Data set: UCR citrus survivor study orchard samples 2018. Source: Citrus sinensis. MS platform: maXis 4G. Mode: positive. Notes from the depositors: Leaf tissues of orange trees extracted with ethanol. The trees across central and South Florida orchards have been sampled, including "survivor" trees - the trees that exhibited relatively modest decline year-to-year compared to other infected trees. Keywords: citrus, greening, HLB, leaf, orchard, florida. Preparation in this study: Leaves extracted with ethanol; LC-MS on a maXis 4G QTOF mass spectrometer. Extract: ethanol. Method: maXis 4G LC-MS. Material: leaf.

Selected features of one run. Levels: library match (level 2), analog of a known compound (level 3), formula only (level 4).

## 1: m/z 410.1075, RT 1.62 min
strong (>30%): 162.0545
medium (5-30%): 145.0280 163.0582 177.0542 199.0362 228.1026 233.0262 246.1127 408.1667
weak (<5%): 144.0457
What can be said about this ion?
Ion C18H20NO10+, likely [M+H]+ of C18H19NO10; structure open. Estimated probability 0.91.
Fragment ions: 177.0542: C10H9O3+ | 162.0545: C9H8NO2+ | 145.0280: C9H5O2+

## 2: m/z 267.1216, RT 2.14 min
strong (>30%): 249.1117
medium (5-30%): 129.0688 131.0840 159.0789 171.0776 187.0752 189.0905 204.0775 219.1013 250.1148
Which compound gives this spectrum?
Ion C14H19O5+, likely [M+H]+ of C14H18O5; structure open. Estimated probability 0.93.
Fragment ions: 249.1117: C14H17O4+ | 219.1013: C13H15O3+ | 189.0905: C12H13O2+ | 187.0752: C12H11O2+ | 159.0789: C11H11O+ | 129.0688: C10H9+

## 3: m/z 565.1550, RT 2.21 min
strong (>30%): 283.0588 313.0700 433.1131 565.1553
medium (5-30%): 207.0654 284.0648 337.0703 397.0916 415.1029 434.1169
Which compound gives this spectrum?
[M+H]+ of Isovitexin 2''-O-arabinoside (C26H28O14); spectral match. O=c1cc(-c2ccc(O)cc2)oc2cc(O)c(C3OC(CO)C(O)C(O)C3OC3OCC(O)C(O)C3O)c(O)c12 Ambiguous: O=c1c(-c2ccc(O)cc2)coc2c(C3OC(CO)C(O)C(OC4OCC(O)C(O)C4O)C3O)c(O)cc(O)c12 fits too.
Fragment ions: 565.1553: C26H29O14+ (precursor) | 337.0703: C19H13O6+ | 313.0700: C17H13O6+ | 283.0588: C16H11O5+

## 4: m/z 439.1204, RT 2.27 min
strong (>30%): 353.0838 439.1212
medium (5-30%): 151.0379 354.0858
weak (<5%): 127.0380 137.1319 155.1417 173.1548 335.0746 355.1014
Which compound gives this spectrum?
Ion C18H24NaO11+, likely [M+Na]+ of C18H24O11; structure open. Likely class: Tannins. Estimated probability 0.93.
Chance of each structure for C18H24O11 [M+Na]+: COc1cc(C(=O)OCC2OC(OC(C)(C)C(=O)O)C(O)C(O)C2O)ccc1O (in silico), p=0.22 | something else, p=0.78
Fragment ions: 439.1212: C18H24NaO11+ (precursor) | 355.1014: C16H19O9+ | 353.0838: C14H18NaO9+ | 335.0746: C16H15O8+ | 151.0379: C8H7O3+ | 127.0380: C6H7O3+

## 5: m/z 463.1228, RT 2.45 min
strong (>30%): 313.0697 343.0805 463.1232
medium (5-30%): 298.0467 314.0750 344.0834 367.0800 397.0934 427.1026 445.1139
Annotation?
Ion formula C22H23O11+; adduct and structure open. Estimated probability 1.00.
Fragment ions: 463.1232: C22H23O11+ (precursor) | 367.0800: C20H15O7+ | 343.0805: C18H15O7+ | 313.0697: C17H13O6+ | 298.0467: C16H10O6+•

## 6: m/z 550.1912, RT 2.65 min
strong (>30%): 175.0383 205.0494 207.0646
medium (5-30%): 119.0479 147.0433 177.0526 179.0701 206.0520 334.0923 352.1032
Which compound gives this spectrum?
Ion formula C26H32NO12+; adduct and structure open. Estimated probability 0.98.
Fragment ions: 207.0646: C11H11O4+ | 205.0494: C11H9O4+ | 179.0701: C10H11O3+ | 175.0383: C10H7O3+ | 147.0433: C9H7O2+ | 119.0479: C8H7O+

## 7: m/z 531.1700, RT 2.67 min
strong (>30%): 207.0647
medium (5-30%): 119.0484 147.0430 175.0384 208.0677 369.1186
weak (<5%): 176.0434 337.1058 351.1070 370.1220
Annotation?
Ion formula C23H31O14+; adduct and structure open. Estimated probability 1.00.
Fragment ions: 351.1070: C17H19O8+ | 207.0647: C11H11O4+ | 175.0384: C10H7O3+ | 147.0430: C9H7O2+ | 119.0484: C8H7O+

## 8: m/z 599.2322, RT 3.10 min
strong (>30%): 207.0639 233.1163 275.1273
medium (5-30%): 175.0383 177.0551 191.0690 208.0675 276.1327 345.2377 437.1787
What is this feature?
Ion formula C28H39O14+; adduct and structure open. Estimated probability 0.94.
Fragment ions: 437.1787: C22H29O9+ | 275.1273: C16H19O4+ | 233.1163: C14H17O3+ | 207.0639: C11H11O4+ | 191.0690: C11H11O3+ | 175.0383: C10H7O3+

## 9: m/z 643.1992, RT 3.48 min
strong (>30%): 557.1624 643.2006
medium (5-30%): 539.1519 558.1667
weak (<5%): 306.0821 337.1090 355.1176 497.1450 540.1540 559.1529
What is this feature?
[M+Na]+ of C30H36O14; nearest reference Oc1ccc(C2Oc3c(OC)cc(C=CC(=O)OCC4OC(OC(C)(C)C(=O)O)C(O)C(O)C4O)cc3C2CO)cc1OC, or a close isomer.
Fragment ions: 643.2006: C30H36NaO14+ (precursor) | 337.1090: C11H22NaO10+

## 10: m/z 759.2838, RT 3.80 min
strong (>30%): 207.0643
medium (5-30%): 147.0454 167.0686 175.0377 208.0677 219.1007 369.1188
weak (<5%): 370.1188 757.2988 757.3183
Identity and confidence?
Ion C38H47O16+, likely [M+H]+ of C38H46O16; structure open. Estimated probability 0.94.
Chance of each structure for C38H46O16 [M+H]+: COc1cc(CC2COC(c3cc(OC)c(O)c(OC)c3)C2COC2OC(COC(=O)C=Cc3cc(OC)c(O)c(OC)c3)C(O)C(O)C2O)ccc1O (in silico), p=0.14 | something else, p=0.86
Fragment ions: 219.1007: C13H15O3+ | 207.0643: C11H11O4+ | 175.0377: C10H7O3+

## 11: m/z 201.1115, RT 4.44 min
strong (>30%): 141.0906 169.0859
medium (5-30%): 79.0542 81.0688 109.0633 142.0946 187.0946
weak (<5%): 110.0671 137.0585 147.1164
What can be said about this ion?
Ion C10H17O4+, likely [M+H]+ of C10H16O4; structure open. Estimated probability 0.97.
Chance of each structure for C10H16O4 [M+H]+: dimethyl cyclohexanedicarboxylate, COC(=O)C1CCC(C(=O)OC)CC1, p=0.21 | dimethyl cyclohexane-1,1-dicarboxylate, COC(=O)C1(C(=O)OC)CCCCC1, p=0.08 | dimethyl (1R,2R)-cyclohexane-1,2-dicarboxylate, COC(=O)C1CCCCC1C(=O)OC, p=0.04 | dimethyl 3-methylcyclopentane-1,1-dicarboxylate, COC(=O)C1(C(=O)OC)CCC(C)C1, p=0.04 | something else, p=0.63
Fragment ions: 169.0859: C9H13O3+ | 141.0906: C8H13O2+ | 81.0688: C6H9+ | 79.0542: C6H7+

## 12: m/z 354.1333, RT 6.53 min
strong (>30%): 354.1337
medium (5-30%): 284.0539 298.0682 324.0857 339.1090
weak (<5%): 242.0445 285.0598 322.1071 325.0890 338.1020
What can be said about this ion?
Ion formula C20H20NO5+; adduct and structure open. Estimated probability 1.00.
Fragment ions: 354.1337: C20H20NO5+ (precursor) | 339.1090: C19H17NO5+• | 338.1020: C19H16NO5+ | 324.0857: C18H14NO5+ | 322.1071: C19H16NO4+ | 284.0539: C15H10NO5+ | 242.0445: C13H8NO4+

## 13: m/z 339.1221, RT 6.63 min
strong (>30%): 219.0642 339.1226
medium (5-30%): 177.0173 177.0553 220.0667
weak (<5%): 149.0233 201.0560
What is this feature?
Ion C20H19O5+, likely [M+H]+ of C20H18O5; structure open. Estimated probability 0.99.
Chance of each structure for C20H18O5 [M+H]+: CC1(C)C=Cc2c(cc(O)c(C(=O)C=Cc3ccc(O)cc3)c2O)O1, p=0.09 | CC1(C)C=Cc2c(cc(O)c3c2OC(c2ccc(O)cc2)CC3=O)O1, p=0.04 | something else, p=0.87
Fragment ions: 339.1226: C20H19O5+ (precursor) | 219.0642: C12H11O4+ | 177.0173: C9H5O4+

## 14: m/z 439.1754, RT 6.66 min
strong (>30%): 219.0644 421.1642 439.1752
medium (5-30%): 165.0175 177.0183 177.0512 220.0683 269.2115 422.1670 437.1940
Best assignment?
Ion C25H27O7+, likely [M+H]+ of C25H26O7; structure open. Estimated probability 0.96.
Fragment ions: 439.1752: C25H27O7+ (precursor) | 421.1642: C25H25O6+ | 219.0644: C12H11O4+ | 177.0183: C9H5O4+ | 165.0175: C8H5O4+

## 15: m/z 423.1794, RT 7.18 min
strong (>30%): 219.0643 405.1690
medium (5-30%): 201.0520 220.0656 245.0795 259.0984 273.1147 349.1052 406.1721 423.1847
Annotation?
Ion C25H27O6+, likely [M+H]+ of C25H26O6; structure open. Estimated probability 0.95.
Chance of each structure for C25H26O6 [M+H]+: C=C(C)C(O)Cc1cc(C2CC(=O)c3c(O)cc4c(c3O2)C=CC(C)(C)O4)ccc1O (in silico), p=0.15 | something else, p=0.85
Fragment ions: 405.1690: C25H25O5+ | 349.1052: C21H17O5+ | 245.0795: C14H13O4+ | 219.0643: C12H11O4+

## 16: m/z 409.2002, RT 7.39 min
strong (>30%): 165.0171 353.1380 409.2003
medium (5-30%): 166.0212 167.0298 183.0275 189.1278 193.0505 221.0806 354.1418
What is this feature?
Ion C25H29O5+, likely [M+H]+ of C25H28O5; structure open. Estimated probability 0.96.
Chance of each structure for C25H28O5 [M+H]+: CC(C)=CCc1cc(C2COc3cc(O)c(CC=C(C)C)c(O)c3C2=O)ccc1O, p=0.15 | Euchrenone a16, CC(C)=CCc1c(O)cc(O)c2c1OC(c1ccc3c(c1)CCC(C)(C)O3)CC2=O, p=0.07 | Euchrestaflavanone A, CC(C)=CCc1cc(C2CC(=O)c3c(O)cc(O)c(CC=C(C)C)c3O2)ccc1O, p=0.07 | something else, p=0.71
Fragment ions: 409.2003: C25H29O5+ (precursor) | 353.1380: C21H21O5+ | 221.0806: C12H13O4+ | 183.0275: C8H7O5+ | 165.0171: C8H5O4+

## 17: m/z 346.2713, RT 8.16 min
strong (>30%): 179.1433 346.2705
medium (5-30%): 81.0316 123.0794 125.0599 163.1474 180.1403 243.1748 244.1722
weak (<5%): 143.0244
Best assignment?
Ion formula C20H37NNaO2+; adduct and structure open. This ion alone may not settle the call. Estimated probability 0.94.
Fragment ions: 346.2705: C20H37NNaO2+ (precursor) | 179.1433: C12H19O+ | 163.1474: C12H19+ | 125.0599: C7H9O2+ | 123.0794: C8H11O+ | 81.0316: C3H6NaO+

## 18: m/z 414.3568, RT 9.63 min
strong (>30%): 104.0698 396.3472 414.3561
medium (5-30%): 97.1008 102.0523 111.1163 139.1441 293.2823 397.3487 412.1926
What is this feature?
Ion formula C24H48NO4+; adduct and structure open. Estimated probability 1.00.
Fragment ions: 414.3561: C24H48NO4+ (precursor) | 293.2823: C20H37O+ | 111.1163: C8H15+ | 104.0698: C4H10NO2+ | 97.1008: C7H13+
